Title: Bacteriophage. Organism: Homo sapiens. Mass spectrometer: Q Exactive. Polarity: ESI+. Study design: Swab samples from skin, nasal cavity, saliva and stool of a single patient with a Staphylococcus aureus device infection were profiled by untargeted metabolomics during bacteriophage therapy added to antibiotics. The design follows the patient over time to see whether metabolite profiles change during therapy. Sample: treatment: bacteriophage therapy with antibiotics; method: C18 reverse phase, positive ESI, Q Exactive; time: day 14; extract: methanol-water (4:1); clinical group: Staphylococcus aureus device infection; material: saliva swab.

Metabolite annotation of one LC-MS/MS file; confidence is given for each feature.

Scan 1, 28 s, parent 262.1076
85.029=1993 [C4H5O2+] 104.107=1897 185.081=373 [C9H13O4+ (loss of C5H3N)] 188.071=468 [C11H10NO2+ (loss of C3H6O2)] 203.092=417 216.066=257 [C12H10NO3+ (loss of C2H6O)] 216.123=522 230.081=617 [C13H12NO3+ (loss of CH4O)] 245.104=312 262.107=10000 [precursor]
Which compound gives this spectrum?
Ion formula C14H16NO4+; adduct and structure open.

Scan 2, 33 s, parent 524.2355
86.097=7300 [C5H12N+] 133.061=1797 [C4H9N2O3+] 136.076=10000 [C8H10NO+] 213.051=842 [C8H9N2O5+] 230.077=1025 [C8H12N3O5+] 231.062=1859 [C8H11N2O6+] 248.088=3171 [C8H14N3O6+] 249.160=4514 [C14H21N2O2+] 277.155=1310 [C15H21N2O3+] 392.182=867 [C19H26N3O6+]
Which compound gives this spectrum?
Likely formula C23H33N5O9 ([M+H]+, ion C23H34N5O9+). Class: Polypeptides.

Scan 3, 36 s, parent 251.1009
97.065=191 [C6H9O+] 137.046=1942 151.039=2585 [C8H7O3+] 180.066=241 [C9H10NO3+ (loss of CH6NNaO)] 187.028=180 189.055=167 191.068=408 [C9H12NaO3+ (loss of CH4N2O)] 205.039=169 233.134=206 251.100=10000 [precursor]
Which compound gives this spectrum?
Ion formula C10H16N2NaO4+; adduct and structure open. Another ion of the same compound would help confirm this.

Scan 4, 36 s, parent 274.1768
61.040=1083 69.968=635 86.097=710 [C5H12N+] 104.107=739 [C5H14NO+] 121.029=1865 [C7H5O2+] 125.060=738 [C7H9O2+] 151.075=3279 [C9H11O2+] 169.086=10000 [C9H13O3+] 229.118=2069 [C10H17N2O4+ (loss of C2H7N)] 257.150=1733 [C12H21N2O4+ (loss of NH3)]
Annotation?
Ion C12H24N3O4+; neutral C12H23N3O4, RDBE 3; structure open.

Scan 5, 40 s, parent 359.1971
84.081=3298 [C5H10N+] 96.081=3105 [C6H10N+] 112.112=2328 [C7H14N+] 120.081=3271 [C8H10N+] 189.139=9946 [C12H17N2+] 190.147=3174 [C12H18N2+•] 191.155=5986 [C12H19N2+] 230.082=2620 [C13H12NO3+] 327.171=10000 [C19H23N2O3+ (loss of CH4O)] 359.198=3818 [precursor]
Identity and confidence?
Likely formula C20H26N2O4 ([M+H]+, ion C20H27N2O4+).

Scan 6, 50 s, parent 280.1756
65.898=434 86.060=10000 [C4H8NO+] 87.044=5869 [C4H7O2+] 89.060=2612 [C4H9O2+] 187.132=559 236.179=576 259.023=602 280.177=5586 [precursor]
Which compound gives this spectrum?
Likely formula C12H25NO6 ([M+H]+, ion C12H26NO6+).
Possible structures for C12H25NO6 [M+H]+ (probability): NCCCC(=O)OCCOCCOCCOCCO (36%) | CC(=O)NCCOCCOCCOCCOCCO (in silico) (8%) | 4-[2-[2-[2-(2-hydroxyethoxy)ethoxy]ethoxy]ethoxy]butanamide, NC(=O)CCCOCCOCCOCCOCCO (5%) | other (51%)

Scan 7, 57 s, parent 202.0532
55.018=580 [C3H3O+] 74.096=287 78.001=1530 [CH4NOS+] 79.055=1005 [C6H7+] 81.070=345 [C6H9+] 97.065=1147 [C6H9O+] 107.049=456 [C7H7O+ (loss of CH5NO2S)] 125.060=1183 [C7H9O2+ (loss of CH3NOS)] 168.037=574 202.054=10000 [precursor]
Best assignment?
Best ion formula, uncertain: C8H12NO3S+.

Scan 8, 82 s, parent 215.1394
61.040=920 84.960=1093 85.040=10000 [C3H5N2O+] 95.086=1156 [C7H11+] 99.055=1635 [C4H7N2O+] 154.123=1226 [C9H16NO+ (loss of CH3NO2)] 155.107=1801 [C9H15O2+ (loss of CH4N2O)] 158.928=992 176.939=977 215.140=3306 [precursor]
Annotation?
Likely formula C10H18N2O3 ([M+H]+, ion C10H19N2O3+).
Possible structures for C10H18N2O3 [M+H]+ (probability): Dethiobiotin, CC1NC(=O)NC1CCCCCC(=O)O (38%) | other (62%)

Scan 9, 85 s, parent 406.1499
87.044=1181 [C4H7O2+] 104.071=3416 [C4H10NO2+] 116.955=658 123.044=870 [C7H7O2+] 147.044=981 [C9H7O2+] 151.039=5146 [C8H7O3+] 193.829=714 247.861=732 303.087=10000 [C16H15O6+] 399.024=682
What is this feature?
Ion formula C20H24NO8+; adduct and structure open. Class: Flavonoids.

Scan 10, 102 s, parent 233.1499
60.045=2223 [C2H6NO+] 61.040=3679 72.045=7788 [C3H6NO+] 85.040=6064 [C3H5N2O+] 95.086=1338 [C7H11+] 98.024=1117 [C4H4NO2+] 115.050=1885 [C4H7N2O2+] 154.123=4783 [C9H16NO+ (loss of CH5NO3)] 172.133=2556 [C9H18NO2+ (loss of CH3NO2)] 233.150=10000 [precursor]
Annotation?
Ion formula C10H21N2O4+; adduct and structure open.

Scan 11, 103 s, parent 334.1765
82.065=4038 [C5H8N+] 122.097=2673 [C8H12N+] 125.071=2169 [C6H9N2O+] 165.102=1052 [C9H13N2O+] 194.081=7764 [C10H12NO3+] 210.112=4028 [C11H16NO3+] 234.113=1050 [C13H16NO3+] 274.144=7266 [C16H20NO3+ (loss of CH4N2O)] 317.150=1447 [C17H21N2O4+ (loss of NH3)] 334.177=10000 [precursor]
What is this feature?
Ion formula C17H24N3O4+; adduct and structure open.

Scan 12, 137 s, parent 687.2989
70.066=671 [C4H8N+] 86.097=1952 [C5H12N+] 133.061=1925 [C4H9N2O3+] 136.076=10000 [C8H10NO+] 248.088=839 [C8H14N3O6+] 249.160=4299 [C14H21N2O2+] 251.103=625 [C12H15N2O4+] 277.155=2668 [C15H21N2O3+] 279.098=1195 [C13H15N2O5+] 411.152=938 [C17H23N4O8+]
Which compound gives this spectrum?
Likely formula C32H42N6O11 ([M+H]+, ion C32H43N6O11+).
Possible structures for C32H42N6O11 [M+H]+ (probability): CC(C)CC(NC(=O)C(N)Cc1ccc(O)cc1)C(=O)NC(Cc1ccc(O)cc1)C(=O)NC(CC(=O)O)C(=O)NC(CC(N)=O)C(=O)O (30%) | CCC(C)C(NC(=O)C(N)Cc1ccc(O)cc1)C(=O)NC(Cc1ccc(O)cc1)C(=O)NC(CC(=O)O)C(=O)NC(CC(N)=O)C(=O)O (in silico) (5%) | other (65%)
